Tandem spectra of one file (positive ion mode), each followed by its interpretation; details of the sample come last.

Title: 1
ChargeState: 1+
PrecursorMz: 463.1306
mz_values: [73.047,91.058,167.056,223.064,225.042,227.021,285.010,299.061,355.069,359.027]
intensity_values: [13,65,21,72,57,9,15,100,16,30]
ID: Best ion formula, uncertain: C23H22F3N2O3S+. (p = 0.90). tR 294 s.
Peak assignments: m/z 91.058 C4H11S+; m/z 355.069 C19H10F3N2O2+

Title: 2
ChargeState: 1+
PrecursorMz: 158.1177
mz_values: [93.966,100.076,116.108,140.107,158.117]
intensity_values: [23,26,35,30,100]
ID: The ion is C8H16NO2+. (p = 0.99). tR 296 s.
Peak assignments: m/z 100.076 C5H10NO+ (loss of C3H6O); m/z 116.108 C6H14NO+ (loss of C2H2O); m/z 140.107 C8H14NO+ (loss of H2O); m/z 158.117 precursor
Ranked candidates for C8H15NO2 [M+H]+: 4-(1-hydroxypropan-2-ylamino)pent-3-en-2-one, CC(=O)C=C(C)NC(C)CO, p=0.11; CC(=O)CC1C(O)CCN1C (in silico), p=0.07; 4-(3-hydroxypropylamino)pent-3-en-2-one, CC(=O)C=C(C)NCCCO, p=0.03; none of these, p=0.79

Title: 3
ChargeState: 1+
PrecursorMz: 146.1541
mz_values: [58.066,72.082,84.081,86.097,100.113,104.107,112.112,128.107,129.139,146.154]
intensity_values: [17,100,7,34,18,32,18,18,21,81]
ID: Likely formula C8H19NO ([M+H]+, ion C8H20NO+). Class: Organonitrogen compounds. (p = 0.86). tR 290 s.
Peak assignments: m/z 58.066 C3H8N+ (loss of C5H12O); m/z 72.082 C4H10N+ (loss of C4H10O); m/z 84.081 C5H10N+ (loss of C3H10O); m/z 86.097 C5H12N+ (loss of C3H8O); m/z 100.113 C6H14N+ (loss of C2H6O); m/z 104.107 C5H14NO+ (loss of C3H6); m/z 112.112 C7H14N+ (loss of CH6O); m/z 146.154 precursor

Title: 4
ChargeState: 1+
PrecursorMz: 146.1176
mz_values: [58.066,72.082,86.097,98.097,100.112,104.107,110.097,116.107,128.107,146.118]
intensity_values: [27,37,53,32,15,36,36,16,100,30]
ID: The ion is C7H16NO2+. (p = 1.00). tR 295 s.
Peak assignments: m/z 58.066 C3H8N+ (loss of C4H8O2); m/z 72.082 C4H10N+ (loss of C3H6O2); m/z 86.097 C5H12N+ (loss of C2H4O2); m/z 98.097 C6H12N+ (loss of CH4O2); m/z 100.112 C6H14N+ (loss of CH2O2); m/z 104.107 C5H14NO+ (loss of C2H2O); m/z 110.097 C7H12N+ (loss of 2 H2O); m/z 116.107 C6H14NO+ (loss of CH2O); m/z 128.107 C7H14NO+ (loss of H2O); m/z 146.118 precursor

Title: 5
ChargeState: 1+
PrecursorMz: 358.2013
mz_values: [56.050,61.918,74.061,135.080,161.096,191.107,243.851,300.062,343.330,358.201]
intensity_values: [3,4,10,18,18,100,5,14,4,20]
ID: The ion is C21H28NO4+. (p = 1.00). tR 285 s.
Peak assignments: m/z 135.080 C9H11O+; m/z 161.096 C11H13O+; m/z 191.107 C12H15O2+; m/z 358.201 precursor

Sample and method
Source: Homo sapiens
Mass spectrometer: Thermo Scientific Q Exactive Orbitrap
Method: lipidomics positive mode
Treatment: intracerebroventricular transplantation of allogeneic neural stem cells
Material: cerebrospinal fluid
Clinical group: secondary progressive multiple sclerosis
Time: run-in start (before transplantation)
Sample: time group: START
Title: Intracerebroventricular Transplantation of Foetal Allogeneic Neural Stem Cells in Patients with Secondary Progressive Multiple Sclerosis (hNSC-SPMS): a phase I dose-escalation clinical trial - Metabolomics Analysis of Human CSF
